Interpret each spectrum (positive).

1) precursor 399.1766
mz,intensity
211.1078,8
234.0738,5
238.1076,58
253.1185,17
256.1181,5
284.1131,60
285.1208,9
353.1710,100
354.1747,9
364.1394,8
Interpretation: Best ion formula, uncertain: C18H27N2O8+. It comes off at 3.3 min.
Peak formulas, by exact mass: 364.1394: C18H22NO7+ (loss of H2O + NH3); 353.1710: C17H25N2O6+ (loss of CH2O2); 284.1131: C13H18NO6+; 256.1181: C12H18NO5+; 253.1185: C12H17N2O4+; 238.1076: C12H16NO4+; 211.1078: C10H15N2O3+

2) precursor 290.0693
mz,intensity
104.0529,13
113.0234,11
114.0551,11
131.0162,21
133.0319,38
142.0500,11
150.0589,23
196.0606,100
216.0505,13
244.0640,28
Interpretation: Likely formula C11H15NO6S ([M+H]+, ion C11H16NO6S+). It comes off at 3.3 min.
Peak formulas, by exact mass: 244.0640: C10H14NO4S+ (loss of CH2O2); 216.0505: C8H10NO6+ (loss of C3H6S); 196.0606: C9H10NO4+ (loss of C2H6O2S); 150.0589: C5H12NO2S+; 142.0500: C6H8NO3+; 133.0319: C5H9O2S+; 131.0162: C5H7O2S+; 114.0551: C5H8NO2+; 113.0234: C5H5O3+; 104.0529: C4H10NS+

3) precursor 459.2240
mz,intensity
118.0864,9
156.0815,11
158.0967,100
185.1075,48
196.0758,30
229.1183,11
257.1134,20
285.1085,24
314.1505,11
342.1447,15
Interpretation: Likely formula C23H30N4O6 ([M+H]+, ion C23H31N4O6+). It comes off at 3.4 min.
Peak formulas, by exact mass: 342.1447: C18H20N3O4+; 314.1505: C17H20N3O3+; 285.1085: C12H17N2O6+; 257.1134: C11H17N2O5+; 229.1183: C10H17N2O4+; 196.0758: C13H10NO+; 185.1075: C12H13N2+; 158.0967: C11H12N+; 156.0815: C11H10N+; 118.0864: C5H12NO2+

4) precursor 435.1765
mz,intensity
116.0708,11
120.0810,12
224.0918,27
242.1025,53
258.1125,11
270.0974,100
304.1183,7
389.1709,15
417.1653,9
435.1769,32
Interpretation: Likely formula C21H26N2O8 ([M+H]+, ion C21H27N2O8+). It comes off at 3.4 min.
Peak formulas, by exact mass: 435.1769: precursor; 417.1653: C21H25N2O7+ (loss of H2O); 389.1709: C20H25N2O6+ (loss of CH2O2); 304.1183: C16H18NO5+; 270.0974: C12H16NO6+; 258.1125: C15H16NO3+; 242.1025: C11H16NO5+; 224.0918: C11H14NO4+; 120.0810: C8H10N+; 116.0708: C5H10NO2+

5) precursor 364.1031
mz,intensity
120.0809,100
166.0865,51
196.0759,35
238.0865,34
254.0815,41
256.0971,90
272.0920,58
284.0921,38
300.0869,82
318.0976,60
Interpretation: Likely formula C17H17NO8 ([M+H]+, ion C17H18NO8+). Class: Carboxylic acids and derivatives. It comes off at 3.4 min.
Peak formulas, by exact mass: 318.0976: C16H16NO6+ (loss of CH2O2); 300.0869: C16H14NO5+ (loss of CH2O2 + H2O); 284.0921: C16H14NO4+ (loss of CH4O4); 272.0920: C15H14NO4+ (loss of C2H4O4); 256.0971: C15H14NO3+; 254.0815: C15H12NO3+; 238.0865: C15H12NO2+; 196.0759: C13H10NO+; 166.0865: C9H12NO2+; 120.0809: C8H10N+

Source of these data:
Source: Streptomyces sp. OK210
MS platform: Q Exactive
Preparation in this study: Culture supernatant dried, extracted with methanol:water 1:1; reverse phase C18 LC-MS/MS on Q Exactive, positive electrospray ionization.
Material: culture supernatant
Strain: Streptomyces sp. OK210
Method: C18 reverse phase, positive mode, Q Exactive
Medium: R2A
Extract: methanol-water (1:1)
Project: Populus trees 153 microbial isolates
Tags: Populus tree, Plant-microbiome
